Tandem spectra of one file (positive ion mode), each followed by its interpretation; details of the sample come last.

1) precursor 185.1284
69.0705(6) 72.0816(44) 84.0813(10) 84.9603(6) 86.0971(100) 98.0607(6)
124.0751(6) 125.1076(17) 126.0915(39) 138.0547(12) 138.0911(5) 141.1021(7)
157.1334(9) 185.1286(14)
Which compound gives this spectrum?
The ion is C9H17N2O2+. Likely class: Carboxylic acids and derivatives. (p = 0.99). Retention 0.6 min.
Peak assignments: m/z 69.0705 C5H9+; m/z 72.0816 C4H10N+; m/z 84.0813 C5H10N+; m/z 86.0971 C5H12N+; m/z 98.0607 C5H8NO+; m/z 124.0751 C7H10NO+; m/z 125.1076 C7H13N2+; m/z 126.0915 C7H12NO+; m/z 138.0911 C8H12NO+; m/z 141.1021 C7H13N2O+; m/z 157.1334 C8H17N2O+; m/z 185.1286 C9H17N2O2+ (precursor)

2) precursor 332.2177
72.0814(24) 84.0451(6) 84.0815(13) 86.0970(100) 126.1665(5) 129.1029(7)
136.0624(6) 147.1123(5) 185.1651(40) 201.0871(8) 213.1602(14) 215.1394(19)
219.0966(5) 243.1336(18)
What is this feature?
Ion C15H30N3O5+, likely [M+H]+ of C15H29N3O5; structure open. (p = 0.95). Retention 0.6 min.
Ranked candidates for C15H29N3O5 [M+H]+: 9% Leu-Val-Thr, CC(C)CC(N)C(=O)NC(C(=O)NC(C(=O)O)C(C)O)C(C)C; 3% Ile-Val-Thr, CCC(C)C(N)C(=O)NC(C(=O)NC(C(=O)O)C(C)O)C(C)C; 88% none of these
Peak assignments: m/z 72.0814 C4H10N+; m/z 84.0451 C4H6NO+; m/z 84.0815 C5H10N+; m/z 86.0970 C5H12N+; m/z 129.1029 C6H13N2O+; m/z 147.1123 C6H15N2O2+; m/z 185.1651 C10H21N2O+; m/z 201.0871 C8H13N2O4+; m/z 213.1602 C11H21N2O2+; m/z 215.1394 C10H19N2O3+; m/z 243.1336 C11H19N2O4+

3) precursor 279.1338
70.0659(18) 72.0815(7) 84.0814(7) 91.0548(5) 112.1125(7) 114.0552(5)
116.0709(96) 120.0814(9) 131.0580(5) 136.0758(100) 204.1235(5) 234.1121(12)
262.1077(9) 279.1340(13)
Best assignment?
C14H18N2O4, seen as [M+H]+. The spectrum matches tyrosyl-proline, NC(Cc1ccc(O)cc1)C(=O)N1CCCC1C(=O)O (MSI level 2). Compound class: Carboxylic acids and derivatives. Retention 0.6 min.
Peak assignments: m/z 70.0659 C4H8N+ pyrrolinium (proline/pyrrolidine immonium); m/z 72.0815 C4H10N+; m/z 84.0814 C5H10N+; m/z 91.0548 C7H7+ benzyl/tropylium; m/z 114.0552 C5H8NO2+ (*N1CCCC1C(=O)O); m/z 116.0709 C5H10NO2+ (*N1CCCC1C(=O)O); m/z 120.0814 C8H10N+ phenylalanine immonium; m/z 136.0758 C8H10NO+ tyrosine immonium; m/z 234.1121 C13H16NO3+; m/z 262.1077 C14H16NO4+; m/z 279.1340 C14H19N2O4+ (precursor)

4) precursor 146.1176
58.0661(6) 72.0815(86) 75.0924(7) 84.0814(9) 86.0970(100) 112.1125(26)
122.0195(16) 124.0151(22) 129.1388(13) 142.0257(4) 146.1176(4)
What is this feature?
The ion is C7H16NO2+. Likely class: Carboxylic acids and derivatives. (p = 1.00). Retention 0.7 min.
Peak assignments: m/z 58.0661 C3H8N+; m/z 72.0815 C4H10N+; m/z 84.0814 C5H10N+; m/z 86.0970 C5H12N+; m/z 146.1176 C7H16NO2+ (precursor)

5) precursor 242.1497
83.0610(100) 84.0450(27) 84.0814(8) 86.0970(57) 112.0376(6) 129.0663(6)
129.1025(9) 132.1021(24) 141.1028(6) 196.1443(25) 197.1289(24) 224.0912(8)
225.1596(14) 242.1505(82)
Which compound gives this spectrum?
The ion is C11H20N3O3+. Likely class: Carboxylic acids and derivatives. (p = 0.99). Retention 0.6 min.
Peak assignments: m/z 83.0610 C4H7N2+; m/z 84.0450 C4H6NO+; m/z 84.0814 C5H10N+; m/z 86.0970 C5H12N+; m/z 129.0663 C5H9N2O2+; m/z 129.1025 C6H13N2O+; m/z 132.1021 C6H14NO2+; m/z 141.1028 C7H13N2O+; m/z 196.1443 C10H18N3O+; m/z 197.1289 C10H17N2O2+; m/z 242.1505 C11H20N3O3+ (precursor)

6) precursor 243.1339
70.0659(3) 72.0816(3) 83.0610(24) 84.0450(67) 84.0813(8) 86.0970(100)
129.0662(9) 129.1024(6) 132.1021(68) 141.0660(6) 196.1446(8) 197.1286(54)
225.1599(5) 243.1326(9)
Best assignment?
The ion is C11H19N2O4+. Likely class: Carboxylic acids and derivatives. (p = 1.00). Retention 0.6 min.
Peak assignments: m/z 83.0610 C4H7N2+; m/z 84.0450 C4H6NO+; m/z 84.0813 C5H10N+; m/z 86.0970 C5H12N+; m/z 129.0662 C5H9N2O2+; m/z 129.1024 C6H13N2O+; m/z 132.1021 C6H14NO2+; m/z 141.0660 C6H9N2O2+; m/z 197.1286 C10H17N2O2+; m/z 243.1326 C11H19N2O4+ (precursor)

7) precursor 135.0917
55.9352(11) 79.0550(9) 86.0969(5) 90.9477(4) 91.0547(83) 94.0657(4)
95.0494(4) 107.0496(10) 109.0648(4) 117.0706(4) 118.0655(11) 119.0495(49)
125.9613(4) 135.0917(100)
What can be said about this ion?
The ion is C8H11N2+. (p = 0.94). Retention 0.6 min.
Peak assignments: m/z 79.0550 C6H7+; m/z 91.0547 C7H7+; m/z 94.0657 C6H8N+; m/z 118.0655 C8H8N+; m/z 135.0917 C8H11N2+ (precursor)

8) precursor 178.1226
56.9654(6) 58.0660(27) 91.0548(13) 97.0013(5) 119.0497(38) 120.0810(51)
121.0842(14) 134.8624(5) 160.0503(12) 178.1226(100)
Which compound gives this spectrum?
The ion is C11H16NO+. (p = 1.00). Retention 0.8 min.
Ranked candidates for C11H16NO [M]+: 38% (2-formylphenyl)methyl-trimethylazanium, C[N+](C)(C)Cc1ccccc1C=O; 17% trimethyl(phenacyl)azanium, C[N+](C)(C)CC(=O)c1ccccc1; 5% (3-formylphenyl)methyl-trimethylazanium, C[N+](C)(C)Cc1cccc(C=O)c1; 5% (4-formylphenyl)methyl-trimethylazanium, C[N+](C)(C)Cc1ccc(C=O)cc1; 4% trimethyl-(4-methylbenzoyl)azanium, Cc1ccc(C(=O)[N+](C)(C)C)cc1; 31% none of these
Peak assignments: m/z 58.0660 C3H8N+; m/z 91.0548 C7H7+; m/z 119.0497 C8H7O+; m/z 120.0810 C8H10N+; m/z 178.1226 C11H16NO+ (precursor)

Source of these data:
Organism or sample type: Rattus norvegicus
MS platform: Q Exactive
Preparation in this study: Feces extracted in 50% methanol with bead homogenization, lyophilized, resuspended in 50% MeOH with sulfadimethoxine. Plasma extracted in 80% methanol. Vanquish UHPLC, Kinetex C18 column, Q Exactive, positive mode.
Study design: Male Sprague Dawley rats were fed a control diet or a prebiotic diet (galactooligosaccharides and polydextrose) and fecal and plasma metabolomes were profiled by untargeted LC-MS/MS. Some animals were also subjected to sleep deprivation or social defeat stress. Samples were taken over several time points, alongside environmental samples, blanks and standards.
Material: feces
Latitude and longitude as deposited: 42.06 N, 87.67 W
Method: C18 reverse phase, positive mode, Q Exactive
Strain: Sprague Dawley
Treatment: control diet
Extract: methanol-water methanol-water (1:1)
Time: time point 4
Sleep: ad libitum
Study: ONR Primary - Stool and Plasma
